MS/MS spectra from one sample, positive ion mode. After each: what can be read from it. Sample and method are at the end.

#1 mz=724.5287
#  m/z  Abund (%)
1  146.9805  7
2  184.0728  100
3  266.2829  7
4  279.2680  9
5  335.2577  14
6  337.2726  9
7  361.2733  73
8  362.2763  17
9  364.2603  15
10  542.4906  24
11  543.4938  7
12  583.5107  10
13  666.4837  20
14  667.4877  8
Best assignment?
The ion is C41H75NO7P+. Class: Glycerophospholipids. Confidence 0.99. Observed at 541 s.
Peak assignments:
- 666.4837 C38H69NO6P+ loss of C3H6O
- 583.5107 C39H67O3+
- 364.2603 C18H39NO4P+
- 361.2733 C23H37O3+
- 337.2726 C21H37O3+
- 335.2577 C21H35O3+
- 279.2680 C19H35O+
- 266.2829 C18H36N+

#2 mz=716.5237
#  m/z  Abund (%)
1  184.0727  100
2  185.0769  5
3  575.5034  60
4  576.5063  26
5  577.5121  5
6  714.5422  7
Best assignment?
The ion is C39H75NO8P+. Class: Glycerophospholipids. Confidence 1.00. Observed at 541 s.
Peak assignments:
- 575.5034 C37H67O4+

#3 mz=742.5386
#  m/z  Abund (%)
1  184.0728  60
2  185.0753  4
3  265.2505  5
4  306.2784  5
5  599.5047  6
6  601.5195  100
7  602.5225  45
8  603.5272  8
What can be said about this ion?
The ion is C41H77NO8P+. Class: Glycerophospholipids. Confidence 0.99. Observed at 546 s.
Peak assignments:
- 601.5195 C39H69O4+
- 599.5047 C39H67O4+
- 306.2784 C20H36NO+

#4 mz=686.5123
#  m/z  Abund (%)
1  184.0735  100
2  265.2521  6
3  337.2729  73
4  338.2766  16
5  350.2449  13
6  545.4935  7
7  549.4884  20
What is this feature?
The ion is C38H73NO7P+. Class: Glycerophospholipids. Confidence 0.97. Observed at 527 s.
Peak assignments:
- 549.4884 C35H65O4+
- 545.4935 C36H65O3+
- 350.2449 C17H37NO4P+
- 337.2729 C21H37O3+
- 265.2521 C18H33O+

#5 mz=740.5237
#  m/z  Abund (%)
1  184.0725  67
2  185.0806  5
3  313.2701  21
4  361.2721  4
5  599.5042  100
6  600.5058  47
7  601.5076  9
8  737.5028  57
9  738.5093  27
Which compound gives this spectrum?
The ion is C41H75NO8P+. Class: Glycerophospholipids. Confidence 1.00. Observed at 462 s.
Peak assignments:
- 599.5042 C39H67O4+
- 361.2721 C23H37O3+
- 185.0806 C9H13O4+

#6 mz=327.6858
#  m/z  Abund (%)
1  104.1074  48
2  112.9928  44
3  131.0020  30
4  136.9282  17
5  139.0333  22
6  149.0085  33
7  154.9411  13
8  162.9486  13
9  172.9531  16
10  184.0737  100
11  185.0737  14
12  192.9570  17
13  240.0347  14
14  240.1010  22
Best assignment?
Unknown. Observed at 459 s.

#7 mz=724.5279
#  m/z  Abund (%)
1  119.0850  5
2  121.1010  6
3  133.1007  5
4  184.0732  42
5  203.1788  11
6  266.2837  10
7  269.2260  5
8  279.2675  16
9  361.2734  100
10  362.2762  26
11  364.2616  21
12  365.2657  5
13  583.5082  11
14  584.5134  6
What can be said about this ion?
The ion is C41H75NO7P+. Class: Glycerophospholipids. Confidence 1.00. Observed at 545 s.
Peak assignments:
- 584.5134 C35H71NO3P+
- 583.5082 C39H67O3+
- 361.2734 C23H37O3+
- 279.2675 C19H35O+
- 269.2260 C20H29+
- 266.2837 C18H36N+
- 203.1788 C15H23+
- 133.1007 C10H13+
- 121.1010 C9H13+
- 119.0850 C9H11+

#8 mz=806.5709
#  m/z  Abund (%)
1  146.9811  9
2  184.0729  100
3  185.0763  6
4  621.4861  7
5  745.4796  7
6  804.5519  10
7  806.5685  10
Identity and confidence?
C46H81NO8P+; most likely C46H80NO8P as [M+H]+. No structure assigned. Class: Glycerophospholipids. Confidence 0.94. Observed at 543 s.

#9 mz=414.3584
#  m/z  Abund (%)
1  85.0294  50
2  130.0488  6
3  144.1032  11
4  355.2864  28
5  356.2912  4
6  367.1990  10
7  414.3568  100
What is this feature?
Level 3: CAR 17:0 | C24H47NO4 | [M+H]+. Observed at 458 s.
Peak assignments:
- 414.3568 C24H48NO4+ precursor
- 130.0488 C5H8NO3+

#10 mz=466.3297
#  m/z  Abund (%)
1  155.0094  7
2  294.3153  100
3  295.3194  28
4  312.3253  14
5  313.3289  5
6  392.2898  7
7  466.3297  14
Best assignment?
C23H49NO6P+; most likely C23H48NO6P as [M+H]+. No structure assigned. Class: Glycerophospholipids. Confidence 0.98. Observed at 469 s.
Candidates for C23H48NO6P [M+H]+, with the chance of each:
- CCCCCCCCC=CCCCCCCCCNCCOP(=O)(O)OCC(O)CO (in silico) (0.09)
- none of these (0.91)
Peak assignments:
- 466.3297 C23H49NO6P+ precursor
- 312.3253 C20H42NO+
- 294.3153 C20H40N+
- 155.0094 C3H8O5P+

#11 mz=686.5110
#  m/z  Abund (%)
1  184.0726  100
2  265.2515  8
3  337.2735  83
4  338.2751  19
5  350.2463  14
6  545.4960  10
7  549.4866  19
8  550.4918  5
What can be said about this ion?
The ion is C38H73NO7P+. Class: Glycerophospholipids. Confidence 0.97. Observed at 528 s.
Peak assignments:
- 549.4866 C35H65O4+
- 337.2735 C21H37O3+
- 265.2515 C18H33O+

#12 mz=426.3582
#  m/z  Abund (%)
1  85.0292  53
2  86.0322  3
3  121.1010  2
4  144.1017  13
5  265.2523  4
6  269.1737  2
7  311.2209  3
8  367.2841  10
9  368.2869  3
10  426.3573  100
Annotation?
acylcarnitine; CAR 18:1; C25H47NO4; [M+H]+. Double-bond position and branching are not determined. Observed at 454 s.
Peak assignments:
- 426.3573 C25H48NO4+ precursor
- 367.2841 C22H39O4+ loss of C3H9N
- 311.2209 C18H31O4+
- 269.1737 C15H25O4+
- 265.2523 C18H33O+
- 144.1017 C7H14NO2+
- 121.1010 C9H13+
- 85.0292 C4H5O2+

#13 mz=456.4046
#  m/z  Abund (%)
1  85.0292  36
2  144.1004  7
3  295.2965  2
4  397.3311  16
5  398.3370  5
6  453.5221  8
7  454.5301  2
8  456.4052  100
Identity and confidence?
Lipid: CAR 20:0 (C27H53NO4, [M+H]+). Observed at 521 s.
Peak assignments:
- 456.4052 C27H54NO4+ precursor
- 397.3311 C24H45O4+ loss of C3H9N
- 85.0292 C4H5O2+

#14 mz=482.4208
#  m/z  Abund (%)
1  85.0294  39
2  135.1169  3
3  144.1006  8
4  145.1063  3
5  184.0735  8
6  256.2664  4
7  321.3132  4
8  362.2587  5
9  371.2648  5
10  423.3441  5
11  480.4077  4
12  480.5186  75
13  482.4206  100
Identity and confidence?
CAR 22:1, C29H55NO4, [M+H]+; acylcarnitine by its class-specific fragments. The chain is known only by its carbons and double bonds. Observed at 528 s.
Peak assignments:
- 482.4206 C29H56NO4+ precursor
- 135.1169 C10H15+

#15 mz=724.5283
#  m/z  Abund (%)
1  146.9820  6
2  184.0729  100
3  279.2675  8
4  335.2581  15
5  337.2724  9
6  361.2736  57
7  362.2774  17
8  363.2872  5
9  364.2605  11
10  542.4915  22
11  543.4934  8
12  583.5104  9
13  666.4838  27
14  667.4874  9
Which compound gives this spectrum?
The ion is C41H75NO7P+. Class: Glycerophospholipids. Confidence 0.99. Observed at 539 s.
Peak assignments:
- 666.4838 C38H69NO6P+ loss of C3H6O
- 583.5104 C39H67O3+
- 542.4915 C36H64NO2+
- 364.2605 C18H39NO4P+
- 363.2872 C23H39O3+
- 361.2736 C23H37O3+
- 337.2724 C21H37O3+
- 335.2581 C21H35O3+
- 279.2675 C19H35O+

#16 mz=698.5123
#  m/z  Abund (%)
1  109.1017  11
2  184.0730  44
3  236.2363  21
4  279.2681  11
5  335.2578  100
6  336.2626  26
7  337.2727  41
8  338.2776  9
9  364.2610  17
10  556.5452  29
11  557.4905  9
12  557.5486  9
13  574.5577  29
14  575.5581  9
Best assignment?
The ion is C39H73NO7P+. Class: Glycerophospholipids. Confidence 0.97. Observed at 482 s.
Peak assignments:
- 574.5577 C38H72NO2+
- 557.4905 C37H65O3+
- 556.5452 C38H70NO+
- 364.2610 C18H39NO4P+
- 337.2727 C21H37O3+
- 335.2578 C21H35O3+
- 279.2681 C19H35O+
- 236.2363 C16H30N+
- 109.1017 C8H13+

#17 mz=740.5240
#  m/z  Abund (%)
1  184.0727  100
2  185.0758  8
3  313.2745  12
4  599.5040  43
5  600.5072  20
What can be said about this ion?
The ion is C41H75NO8P+. Class: Glycerophospholipids. Confidence 1.00. Observed at 497 s.
Peak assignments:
- 599.5040 C39H67O4+
- 313.2745 C19H37O3+

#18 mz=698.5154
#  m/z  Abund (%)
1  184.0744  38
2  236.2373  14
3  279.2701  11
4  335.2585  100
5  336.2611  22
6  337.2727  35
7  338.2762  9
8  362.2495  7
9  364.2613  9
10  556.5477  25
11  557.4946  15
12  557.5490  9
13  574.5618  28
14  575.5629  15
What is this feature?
The ion is C39H73NO7P+. Class: Glycerophospholipids. Confidence 0.97. Observed at 479 s.
Peak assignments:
- 557.4946 C37H65O3+
- 364.2613 C18H39NO4P+
- 337.2727 C21H37O3+
- 335.2585 C21H35O3+
- 236.2373 C16H30N+

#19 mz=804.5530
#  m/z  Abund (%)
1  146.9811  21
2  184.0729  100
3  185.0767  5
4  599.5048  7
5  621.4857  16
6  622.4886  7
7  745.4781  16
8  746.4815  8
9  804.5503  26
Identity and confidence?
Lipid PC 38:7 (C46H78NO8P, [M+H]+); chains and positions are not fixed. Confidence 0.94. Observed at 546 s.
Peak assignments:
- 804.5503 C46H79NO8P+ precursor
- 745.4781 C43H70O8P+ loss of C3H9N
- 599.5048 C39H67O4+

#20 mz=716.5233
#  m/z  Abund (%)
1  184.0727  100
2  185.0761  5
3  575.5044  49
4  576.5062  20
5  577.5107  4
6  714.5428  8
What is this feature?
The ion is C39H75NO8P+. Class: Glycerophospholipids. Confidence 1.00. Observed at 542 s.
Peak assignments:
- 575.5044 C37H67O4+

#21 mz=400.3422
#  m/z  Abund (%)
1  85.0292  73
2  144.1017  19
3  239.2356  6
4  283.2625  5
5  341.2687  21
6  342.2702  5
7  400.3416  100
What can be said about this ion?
C23H46NO4, seen as [M]+: CAR 16:0. Class: acylcarnitine. Observed at 444 s.
Peak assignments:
- 400.3416 C23H46NO4+ precursor
- 144.1017 C7H14NO2+
- 85.0292 C4H5O2+

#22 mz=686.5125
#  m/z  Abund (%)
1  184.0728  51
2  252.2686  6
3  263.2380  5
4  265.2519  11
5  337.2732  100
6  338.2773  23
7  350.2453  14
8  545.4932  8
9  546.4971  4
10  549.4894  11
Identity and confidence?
The ion is C38H73NO7P+. Class: Glycerophospholipids. Confidence 0.97. Observed at 532 s.
Peak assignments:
- 549.4894 C35H65O4+
- 545.4932 C36H65O3+
- 350.2453 C17H37NO4P+
- 337.2732 C21H37O3+
- 265.2519 C18H33O+
- 263.2380 C18H31O+
- 252.2686 C17H34N+

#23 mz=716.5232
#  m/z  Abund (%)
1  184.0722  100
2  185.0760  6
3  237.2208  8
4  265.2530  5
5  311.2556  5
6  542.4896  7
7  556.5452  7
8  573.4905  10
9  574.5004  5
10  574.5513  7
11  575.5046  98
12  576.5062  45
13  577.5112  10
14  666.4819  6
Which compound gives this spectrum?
The ion is C39H75NO8P+. Class: Glycerophospholipids. Confidence 1.00. Observed at 531 s.
Peak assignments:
- 666.4819 C38H69NO6P+ loss of CH6O2
- 575.5046 C37H67O4+
- 556.5452 C38H70NO+
- 265.2530 C18H33O+
- 237.2208 C16H29O+

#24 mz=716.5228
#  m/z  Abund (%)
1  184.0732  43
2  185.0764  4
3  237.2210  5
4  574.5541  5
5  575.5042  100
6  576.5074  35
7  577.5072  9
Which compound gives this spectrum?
The ion is C39H75NO8P+. Class: Glycerophospholipids. Confidence 1.00. Observed at 535 s.
Peak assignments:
- 575.5042 C37H67O4+
- 574.5541 C38H72NO2+
- 237.2210 C16H29O+

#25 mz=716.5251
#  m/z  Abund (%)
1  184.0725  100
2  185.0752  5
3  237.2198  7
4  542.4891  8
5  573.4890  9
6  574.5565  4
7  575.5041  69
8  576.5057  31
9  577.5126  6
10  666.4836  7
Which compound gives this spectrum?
The ion is C39H75NO8P+. Class: Glycerophospholipids. Confidence 1.00. Observed at 530 s.
Peak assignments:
- 666.4836 C38H69NO6P+ loss of CH6O2
- 575.5041 C37H67O4+
- 574.5565 C38H72NO2+
- 573.4890 C37H65O4+

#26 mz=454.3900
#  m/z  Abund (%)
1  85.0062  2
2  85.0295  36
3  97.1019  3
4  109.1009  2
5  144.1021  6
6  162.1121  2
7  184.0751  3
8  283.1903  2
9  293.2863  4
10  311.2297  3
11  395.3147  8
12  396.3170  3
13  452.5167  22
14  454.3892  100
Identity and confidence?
acylcarnitine; CAR 20:1; C27H51NO4; [M+H]+. The chain is known only by its carbons and double bonds. Observed at 491 s.
Peak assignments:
- 454.3892 C27H52NO4+ precursor
- 395.3147 C24H43O4+ loss of C3H9N
- 283.1903 C16H27O4+
- 162.1121 C7H16NO3+
- 144.1021 C7H14NO2+
- 109.1009 C8H13+
- 97.1019 C7H13+

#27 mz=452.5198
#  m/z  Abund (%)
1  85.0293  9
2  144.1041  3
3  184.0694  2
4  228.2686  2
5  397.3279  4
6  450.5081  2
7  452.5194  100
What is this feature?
No annotation. Observed at 528 s.

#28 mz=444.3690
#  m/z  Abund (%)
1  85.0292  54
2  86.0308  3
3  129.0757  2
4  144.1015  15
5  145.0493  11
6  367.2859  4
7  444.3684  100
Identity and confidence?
acylcarnitine; CAR 18:0;O; C25H49NO5; [M+H]+. The places of the oxygens and of any double bond are not determined. Observed at 441 s.
Peak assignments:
- 444.3684 C25H50NO5+ precursor
- 145.0493 C6H9O4+
- 144.1015 C7H14NO2+
- 85.0292 C4H5O2+

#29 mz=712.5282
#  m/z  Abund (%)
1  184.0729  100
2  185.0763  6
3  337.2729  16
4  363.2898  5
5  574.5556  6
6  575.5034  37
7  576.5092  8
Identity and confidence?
ether phosphatidylcholine; PC O-32:4; C40H74NO7P; [M+H]+. Sum composition; the individual chains are not resolved. Observed at 542 s.
Peak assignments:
- 575.5034 C37H67O4+
- 574.5556 C38H72NO2+
- 363.2898 C23H39O3+
- 337.2729 C21H37O3+

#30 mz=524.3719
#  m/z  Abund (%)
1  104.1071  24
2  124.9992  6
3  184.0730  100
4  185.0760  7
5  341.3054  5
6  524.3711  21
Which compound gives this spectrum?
Level 3: LPC 18:0 | C26H54NO7P | [M+H]+. Observed at 460 s.
Peak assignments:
- 524.3711 C26H55NO7P+ precursor
- 341.3054 C21H41O3+
- 124.9992 C2H6O4P+
- 104.1071 C5H14NO+

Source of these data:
Source given for the study: food metagenome
Mass spectrometer: maXis
Sample: method: C18 reverse phase UHPLC, ESI positive, Bruker maXis impact HD; extract: ethanol-water (19:1); material: Lamb_chop_loin_shoulder_raw; setting: solid material, frozen
Project: GFOP - Food - Beverage - Data set 1
